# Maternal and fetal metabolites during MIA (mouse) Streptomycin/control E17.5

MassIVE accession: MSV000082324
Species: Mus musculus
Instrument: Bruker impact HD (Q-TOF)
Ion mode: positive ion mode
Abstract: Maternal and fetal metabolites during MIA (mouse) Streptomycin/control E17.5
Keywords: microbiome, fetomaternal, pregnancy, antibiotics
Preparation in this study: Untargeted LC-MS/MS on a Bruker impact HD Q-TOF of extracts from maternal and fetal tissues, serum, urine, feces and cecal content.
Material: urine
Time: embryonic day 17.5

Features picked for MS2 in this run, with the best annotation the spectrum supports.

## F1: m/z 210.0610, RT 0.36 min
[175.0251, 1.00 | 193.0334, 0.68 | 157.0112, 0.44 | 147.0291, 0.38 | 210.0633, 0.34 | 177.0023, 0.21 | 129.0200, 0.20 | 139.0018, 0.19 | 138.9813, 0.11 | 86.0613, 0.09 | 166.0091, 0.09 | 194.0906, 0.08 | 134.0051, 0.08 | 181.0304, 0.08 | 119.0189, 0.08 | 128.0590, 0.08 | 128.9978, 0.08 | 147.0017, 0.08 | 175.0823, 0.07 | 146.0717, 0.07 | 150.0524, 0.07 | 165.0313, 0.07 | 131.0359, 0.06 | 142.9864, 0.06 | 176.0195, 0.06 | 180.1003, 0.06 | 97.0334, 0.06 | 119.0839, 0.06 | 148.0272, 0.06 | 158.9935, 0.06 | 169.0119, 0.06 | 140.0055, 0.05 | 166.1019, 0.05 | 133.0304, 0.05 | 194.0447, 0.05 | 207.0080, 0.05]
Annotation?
Composition C6H12NO7+; not identified further. Estimated probability 0.99.
Candidates for C6H8O7 [M+NH4]+, with the chance of each: Citric acid, O=C(O)CC(O)(CC(=O)O)C(=O)O (0.24); something else (0.76)
Peak formulas, by exact mass: 86.0613 C4H8NO+; 147.0291 C5H7O5+; 175.0251 C6H7O6+; 176.0195 C5H6NO6+; 193.0334 C6H9O7+; 210.0633 precursor

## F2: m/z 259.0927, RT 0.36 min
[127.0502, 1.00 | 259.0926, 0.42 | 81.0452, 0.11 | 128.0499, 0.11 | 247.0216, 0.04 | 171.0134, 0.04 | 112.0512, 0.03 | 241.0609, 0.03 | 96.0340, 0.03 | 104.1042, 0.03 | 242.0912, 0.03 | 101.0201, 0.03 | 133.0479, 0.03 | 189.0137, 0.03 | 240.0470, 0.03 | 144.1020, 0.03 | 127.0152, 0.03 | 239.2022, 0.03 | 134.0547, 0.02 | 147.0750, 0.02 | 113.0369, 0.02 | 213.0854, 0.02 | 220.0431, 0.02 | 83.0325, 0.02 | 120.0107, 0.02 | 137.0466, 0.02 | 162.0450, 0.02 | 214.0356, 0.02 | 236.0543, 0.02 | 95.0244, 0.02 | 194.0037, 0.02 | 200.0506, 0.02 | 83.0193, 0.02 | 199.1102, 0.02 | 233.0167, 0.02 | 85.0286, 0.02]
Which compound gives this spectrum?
Ion C10H15N2O6+, likely [M+H]+ of C10H14N2O6; structure open. Estimated probability 0.92.
Candidates for C10H14N2O6 [M+H]+, with the chance of each: Imidazoleacetic acid riboside, O=C(O)Cc1cn(C2OC(CO)C(O)C2O)cn1 (0.35); O=C(O)Cc1cncn1C1OC(CO)C(O)C1O (0.05); something else (0.60)
Peak formulas, by exact mass: 81.0452 C4H5N2+; 127.0502 C5H7N2O2+; 128.0499 C9H6N+; 259.0926 precursor

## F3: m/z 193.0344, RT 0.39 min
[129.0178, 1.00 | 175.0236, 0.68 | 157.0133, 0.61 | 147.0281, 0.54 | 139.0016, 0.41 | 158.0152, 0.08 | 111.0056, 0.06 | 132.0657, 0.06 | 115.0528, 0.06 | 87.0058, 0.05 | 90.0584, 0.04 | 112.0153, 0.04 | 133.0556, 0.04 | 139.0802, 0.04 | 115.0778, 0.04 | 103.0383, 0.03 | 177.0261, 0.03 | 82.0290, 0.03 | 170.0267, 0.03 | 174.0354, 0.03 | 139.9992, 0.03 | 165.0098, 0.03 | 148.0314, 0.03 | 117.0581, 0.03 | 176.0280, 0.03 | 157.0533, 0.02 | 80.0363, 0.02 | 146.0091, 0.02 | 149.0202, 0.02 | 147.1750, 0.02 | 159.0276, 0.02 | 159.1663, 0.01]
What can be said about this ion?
[M+H]+ of Citric acid (C6H8O7); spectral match. O=C(O)CC(O)(CC(=O)O)C(=O)O Isomers are not excluded. Belongs to Organic acids and derivatives / Carboxylic acids and derivatives. Co-elutes with F1, which gives this ion as a fragment: possibly formed in the source.
Peak formulas, by exact mass: 129.0178 C5H5O4+; 147.0281 C5H7O5+; 157.0133 C6H5O5+; 175.0236 C6H7O6+

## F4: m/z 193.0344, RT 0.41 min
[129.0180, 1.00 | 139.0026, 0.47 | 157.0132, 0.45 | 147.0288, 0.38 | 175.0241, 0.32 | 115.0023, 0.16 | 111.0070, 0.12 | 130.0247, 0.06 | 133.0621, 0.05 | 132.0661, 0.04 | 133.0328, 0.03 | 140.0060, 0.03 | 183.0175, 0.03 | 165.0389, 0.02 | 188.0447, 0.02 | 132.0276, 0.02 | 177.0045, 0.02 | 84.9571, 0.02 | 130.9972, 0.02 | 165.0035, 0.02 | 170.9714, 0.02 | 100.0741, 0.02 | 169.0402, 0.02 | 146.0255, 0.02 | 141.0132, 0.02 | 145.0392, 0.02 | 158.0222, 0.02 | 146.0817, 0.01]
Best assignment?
Neutral formula C6H8O7 ([M+H]+); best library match Citric acid, SMILES C(=O)(O)C(O)(CC(=O)O)CC(=O)O. Isomers are not excluded. (Organic acids and derivatives / Carboxylic acids and derivatives) May be an in-source fragment of F1.
Peak formulas, by exact mass: 111.0070 C5H3O3+; 129.0180 C5H5O4+; 147.0288 C5H7O5+; 157.0132 C6H5O5+; 175.0241 C6H7O6+

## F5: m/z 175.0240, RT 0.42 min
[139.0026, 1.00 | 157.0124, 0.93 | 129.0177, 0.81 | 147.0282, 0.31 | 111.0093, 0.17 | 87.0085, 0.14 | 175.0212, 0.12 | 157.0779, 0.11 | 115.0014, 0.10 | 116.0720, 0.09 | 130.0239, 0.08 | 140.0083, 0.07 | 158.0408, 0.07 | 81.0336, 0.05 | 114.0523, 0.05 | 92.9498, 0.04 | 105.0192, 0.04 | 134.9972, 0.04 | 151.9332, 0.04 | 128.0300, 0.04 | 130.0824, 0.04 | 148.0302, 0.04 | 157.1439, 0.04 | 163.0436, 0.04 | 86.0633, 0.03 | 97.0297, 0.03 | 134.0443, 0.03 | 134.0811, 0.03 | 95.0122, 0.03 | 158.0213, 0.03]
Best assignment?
Composition C6H7O6+; not identified further. Estimated probability 1.00.
Candidates for C6H8O7 [M+H-H2O]+, with the chance of each: Citric acid, O=C(O)CC(O)(CC(=O)O)C(=O)O (0.32); 2-(dioxiran-3-ylmethyl)-2-hydroxybutanedioic acid, O=C(O)CC(O)(CC1OO1)C(=O)O (0.07); 2-[(3R)-3,5,5-trihydroxy-2-oxooxolan-3-yl]acetic acid, O=C(O)CC1(O)CC(O)(O)OC1=O (0.05); something else (0.56)
Peak formulas, by exact mass: 87.0085 C3H3O3+; 105.0192 C3H5O4+; 129.0177 C5H5O4+; 147.0282 C5H7O5+; 157.0124 C6H5O5+

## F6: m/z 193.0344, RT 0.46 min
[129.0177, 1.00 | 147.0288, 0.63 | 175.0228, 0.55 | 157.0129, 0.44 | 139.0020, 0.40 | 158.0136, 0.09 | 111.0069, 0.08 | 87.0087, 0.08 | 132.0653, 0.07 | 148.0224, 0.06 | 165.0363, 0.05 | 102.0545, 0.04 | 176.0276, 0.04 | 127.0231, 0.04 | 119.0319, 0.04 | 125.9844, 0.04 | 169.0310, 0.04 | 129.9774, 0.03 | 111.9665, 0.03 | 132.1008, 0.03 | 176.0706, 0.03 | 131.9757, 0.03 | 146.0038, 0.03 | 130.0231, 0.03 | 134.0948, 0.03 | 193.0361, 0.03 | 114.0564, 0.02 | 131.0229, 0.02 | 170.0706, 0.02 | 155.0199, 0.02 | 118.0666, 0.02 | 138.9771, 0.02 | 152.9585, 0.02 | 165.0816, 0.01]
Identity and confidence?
[M+H]+ of C6H8O7. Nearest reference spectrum Citric acid, O=C(O)CC(O)(CC(=O)O)C(=O)O; the fit is partial, so an isomer is as likely. (Carboxylic acids and derivatives).
Peak formulas, by exact mass: 111.0069 C5H3O3+; 129.0177 C5H5O4+; 147.0288 C5H7O5+; 157.0129 C6H5O5+; 175.0228 C6H7O6+; 193.0361 precursor

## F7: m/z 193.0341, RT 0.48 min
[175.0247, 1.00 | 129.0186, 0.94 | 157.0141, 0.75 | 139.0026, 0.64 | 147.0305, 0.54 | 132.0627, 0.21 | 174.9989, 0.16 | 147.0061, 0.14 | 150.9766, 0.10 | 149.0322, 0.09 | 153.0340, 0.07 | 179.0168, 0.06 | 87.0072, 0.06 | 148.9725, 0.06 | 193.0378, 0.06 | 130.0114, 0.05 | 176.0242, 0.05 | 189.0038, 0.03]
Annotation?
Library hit: Citric acid; C6H8O7; [M+H]+; O=C(O)CC(O)(CC(=O)O)C(=O)O. Compound class: Organic acids and derivatives / Carboxylic acids and derivatives.
Peak formulas, by exact mass: 129.0186 C5H5O4+; 157.0141 C6H5O5+; 175.0247 C6H7O6+

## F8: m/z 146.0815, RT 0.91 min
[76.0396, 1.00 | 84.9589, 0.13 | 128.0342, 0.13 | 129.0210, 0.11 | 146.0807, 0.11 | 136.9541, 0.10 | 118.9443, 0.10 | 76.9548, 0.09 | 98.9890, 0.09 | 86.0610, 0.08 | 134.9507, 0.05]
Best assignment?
Ion C6H12NO3+, likely [M+H]+ of C6H11NO3; structure open. Estimated probability 0.99.
Candidates for C6H11NO3 [M+H]+, with the chance of each: N-Isobutyrylglycine, CC(C)C(=O)NCC(=O)O (0.26); something else (0.74)
Peak formulas, by exact mass: 76.0396 C2H6NO2+; 86.0610 C4H8NO+; 146.0807 precursor

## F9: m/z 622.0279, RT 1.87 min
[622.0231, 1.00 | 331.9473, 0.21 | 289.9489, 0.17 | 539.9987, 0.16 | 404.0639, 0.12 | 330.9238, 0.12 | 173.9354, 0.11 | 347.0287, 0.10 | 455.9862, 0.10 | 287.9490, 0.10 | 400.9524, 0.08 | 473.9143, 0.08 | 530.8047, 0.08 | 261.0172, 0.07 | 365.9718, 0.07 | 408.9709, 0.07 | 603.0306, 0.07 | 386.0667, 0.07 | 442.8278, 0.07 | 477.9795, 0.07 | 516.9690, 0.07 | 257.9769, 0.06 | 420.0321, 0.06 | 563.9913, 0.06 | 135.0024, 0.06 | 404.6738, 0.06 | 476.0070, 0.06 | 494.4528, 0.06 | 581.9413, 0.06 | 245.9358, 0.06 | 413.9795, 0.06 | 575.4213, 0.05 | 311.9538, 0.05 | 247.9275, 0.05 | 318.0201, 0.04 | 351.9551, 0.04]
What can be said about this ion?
Unknown.

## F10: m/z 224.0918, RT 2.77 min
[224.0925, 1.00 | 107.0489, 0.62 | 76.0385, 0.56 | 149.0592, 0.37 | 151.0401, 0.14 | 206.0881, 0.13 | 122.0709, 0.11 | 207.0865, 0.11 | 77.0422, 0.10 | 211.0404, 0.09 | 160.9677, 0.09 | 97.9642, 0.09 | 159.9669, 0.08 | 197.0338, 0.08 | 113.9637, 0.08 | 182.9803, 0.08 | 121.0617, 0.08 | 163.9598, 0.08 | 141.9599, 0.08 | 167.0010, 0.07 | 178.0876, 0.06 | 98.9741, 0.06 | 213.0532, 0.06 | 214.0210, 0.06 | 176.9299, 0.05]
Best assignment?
Ion C11H14NO4+, likely [M+H]+ of C11H13NO4; structure open. Estimated probability 0.97.
Candidates for C11H13NO4 [M+H]+, with the chance of each: 2-[3-(4-hydroxyphenyl)propanoylamino]acetic acid, O=C(O)CNC(=O)CCc1ccc(O)cc1 (0.47); 2-[3-(3-hydroxyphenyl)propanoylamino]acetic acid, O=C(O)CNC(=O)CCc1cccc(O)c1 (0.08); 6-hydroxyphenylpropionylglycine, O=C(O)CNC(=O)CCc1ccccc1O (0.05); something else (0.40)
Peak formulas, by exact mass: 76.0385 C2H6NO2+; 107.0489 C7H7O+; 149.0592 C9H9O2+; 151.0401 C8H7O3+; 178.0876 C10H12NO2+; 224.0925 precursor

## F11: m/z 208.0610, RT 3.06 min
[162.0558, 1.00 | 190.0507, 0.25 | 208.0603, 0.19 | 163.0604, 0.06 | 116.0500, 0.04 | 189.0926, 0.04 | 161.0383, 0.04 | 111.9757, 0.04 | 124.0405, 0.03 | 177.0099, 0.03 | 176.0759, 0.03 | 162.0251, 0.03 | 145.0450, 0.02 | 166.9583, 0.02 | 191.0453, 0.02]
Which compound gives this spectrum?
Ion C10H10NO4+, likely [M+H]+ of C10H9NO4; structure open. Estimated probability 0.95.
Candidates for C10H9NO4 [M+H]+, with the chance of each: 2-(6-hydroxy-2-oxo-1,3-dihydroindol-3-yl)acetic acid, O=C(O)CC1C(=O)Nc2cc(O)ccc21 (0.08); 2-(7-hydroxy-2-oxo-1,3-dihydroindol-3-yl)acetic acid, O=C(O)CC1C(=O)Nc2c(O)cccc21 (0.07); 2-(5-hydroxy-2-oxo-1,3-dihydroindol-3-yl)acetic acid, O=C(O)CC1C(=O)Nc2ccc(O)cc21 (in silico) (0.05); something else (0.80)
Peak formulas, by exact mass: 116.0500 C8H6N+; 162.0558 C9H8NO2+; 190.0507 C10H8NO3+; 208.0603 precursor

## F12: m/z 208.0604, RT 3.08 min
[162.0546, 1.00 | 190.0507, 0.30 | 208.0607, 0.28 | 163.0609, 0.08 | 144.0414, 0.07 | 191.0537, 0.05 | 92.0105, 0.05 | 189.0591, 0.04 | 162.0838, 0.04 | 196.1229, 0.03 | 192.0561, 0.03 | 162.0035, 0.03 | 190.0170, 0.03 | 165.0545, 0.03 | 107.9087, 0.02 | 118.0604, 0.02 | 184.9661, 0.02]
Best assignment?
Ion C10H10NO4+, likely [M+H]+ of C10H9NO4; structure open. Estimated probability 0.96.
Candidates for C10H9NO4 [M+H]+, with the chance of each: 2-(6-hydroxy-2-oxo-1,3-dihydroindol-3-yl)acetic acid, O=C(O)CC1C(=O)Nc2cc(O)ccc21 (0.08); 2-(7-hydroxy-2-oxo-1,3-dihydroindol-3-yl)acetic acid, O=C(O)CC1C(=O)Nc2c(O)cccc21 (0.07); 2-(5-hydroxy-2-oxo-1,3-dihydroindol-3-yl)acetic acid, O=C(O)CC1C(=O)Nc2ccc(O)cc21 (in silico) (0.05); something else (0.80)
Peak formulas, by exact mass: 162.0546 C9H8NO2+; 190.0507 C10H8NO3+; 208.0607 precursor

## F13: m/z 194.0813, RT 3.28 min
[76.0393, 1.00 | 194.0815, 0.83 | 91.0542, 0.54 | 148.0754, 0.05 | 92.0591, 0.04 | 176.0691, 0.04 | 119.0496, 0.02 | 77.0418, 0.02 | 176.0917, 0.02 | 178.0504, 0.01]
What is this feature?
Neutral formula C10H11NO3 ([M+H]+); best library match Phenylacetylglycine, SMILES O=C(O)CNC(=O)Cc1ccccc1. A positional isomer or stereoisomer could give the same spectrum. Compound class: Carboxylic acids and derivatives.
Peak formulas, by exact mass: 76.0393 C2H6NO2+; 91.0542 C7H7+ benzyl/tropylium; 194.0815 precursor

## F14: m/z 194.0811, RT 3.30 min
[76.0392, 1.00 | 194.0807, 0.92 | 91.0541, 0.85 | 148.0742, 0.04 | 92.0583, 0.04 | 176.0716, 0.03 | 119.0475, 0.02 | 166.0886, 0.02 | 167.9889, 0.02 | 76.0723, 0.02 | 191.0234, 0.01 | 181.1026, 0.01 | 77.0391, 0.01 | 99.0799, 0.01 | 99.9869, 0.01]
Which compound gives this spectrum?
Putatively Phenylacetylglycine (C10H11NO3, [M+H]+): O=C(O)CNC(=O)Cc1ccccc1 Isomers are not excluded. Compound class: Organic acids and derivatives > Carboxylic acids and derivatives.
Peak formulas, by exact mass: 76.0392 C2H6NO2+; 77.0391 C6H5+ phenyl; 91.0541 C7H7+ benzyl/tropylium; 176.0716 C10H10NO2+; 194.0807 precursor

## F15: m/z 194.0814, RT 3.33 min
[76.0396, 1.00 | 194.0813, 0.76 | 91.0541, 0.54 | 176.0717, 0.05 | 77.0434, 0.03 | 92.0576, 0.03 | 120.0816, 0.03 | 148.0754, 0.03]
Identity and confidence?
C10H11NO3, seen as [M+H]+. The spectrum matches Phenylacetylglycine, O=C(O)CNC(=O)Cc1ccccc1 (MSI level 2). Belongs to Carboxylic acids and derivatives.
Peak formulas, by exact mass: 76.0396 C2H6NO2+; 91.0541 C7H7+ benzyl/tropylium; 120.0816 C8H10N+; 176.0717 C10H10NO2+; 194.0813 precursor

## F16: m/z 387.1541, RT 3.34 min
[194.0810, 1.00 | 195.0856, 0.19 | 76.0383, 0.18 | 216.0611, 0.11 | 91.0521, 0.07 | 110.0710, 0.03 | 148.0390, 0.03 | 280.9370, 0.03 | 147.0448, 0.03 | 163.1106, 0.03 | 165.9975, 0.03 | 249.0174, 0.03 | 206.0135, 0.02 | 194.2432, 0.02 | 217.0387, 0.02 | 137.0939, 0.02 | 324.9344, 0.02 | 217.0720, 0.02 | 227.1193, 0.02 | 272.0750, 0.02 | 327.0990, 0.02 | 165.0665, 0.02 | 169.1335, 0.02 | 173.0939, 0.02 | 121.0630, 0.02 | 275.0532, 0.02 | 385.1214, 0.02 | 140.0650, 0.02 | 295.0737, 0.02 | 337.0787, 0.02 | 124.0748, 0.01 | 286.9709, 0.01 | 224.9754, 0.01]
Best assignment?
Composition C20H23N2O6+; not identified further. Estimated probability 0.99.
Peak formulas, by exact mass: 76.0383 C2H6NO2+; 194.0810 C10H12NO3+

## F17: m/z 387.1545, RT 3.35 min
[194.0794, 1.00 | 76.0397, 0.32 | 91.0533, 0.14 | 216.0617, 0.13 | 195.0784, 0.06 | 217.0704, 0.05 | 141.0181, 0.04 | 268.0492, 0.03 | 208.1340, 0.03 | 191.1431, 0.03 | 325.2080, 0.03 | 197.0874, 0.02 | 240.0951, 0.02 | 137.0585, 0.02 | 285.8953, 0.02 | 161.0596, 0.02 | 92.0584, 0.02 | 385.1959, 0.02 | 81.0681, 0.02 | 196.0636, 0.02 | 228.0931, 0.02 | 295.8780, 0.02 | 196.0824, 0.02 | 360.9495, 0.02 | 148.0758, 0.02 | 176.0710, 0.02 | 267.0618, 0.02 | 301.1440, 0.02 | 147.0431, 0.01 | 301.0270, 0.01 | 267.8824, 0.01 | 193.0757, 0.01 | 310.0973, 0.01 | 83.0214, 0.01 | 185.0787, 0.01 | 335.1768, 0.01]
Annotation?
Composition C20H23N2O6+; not identified further. Estimated probability 0.99.
Peak formulas, by exact mass: 76.0397 C2H6NO2+; 91.0533 C7H7+; 195.0784 C9H11N2O3+; 217.0704 C9H13O6+

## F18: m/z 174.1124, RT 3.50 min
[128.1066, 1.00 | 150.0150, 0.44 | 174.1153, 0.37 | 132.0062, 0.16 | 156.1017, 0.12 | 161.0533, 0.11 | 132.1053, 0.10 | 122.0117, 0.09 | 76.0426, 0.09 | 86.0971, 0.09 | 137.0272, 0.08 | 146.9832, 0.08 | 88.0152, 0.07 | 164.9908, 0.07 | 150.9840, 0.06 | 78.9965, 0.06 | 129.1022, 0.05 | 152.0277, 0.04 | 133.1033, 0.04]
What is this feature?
Ion C8H16NO3+, likely [M+H]+ of C8H15NO3; structure open. Likely class: Carboxylic acids and derivatives. Estimated probability 0.93.
Candidates for C8H15NO3 [M+H]+, with the chance of each: N-Acetyl-allo-isoleucine, CCC(C)C(NC(C)=O)C(=O)O (0.10); something else (0.90)
Peak formulas, by exact mass: 86.0971 C5H12N+; 128.1066 C7H14NO+; 156.1017 C8H14NO2+
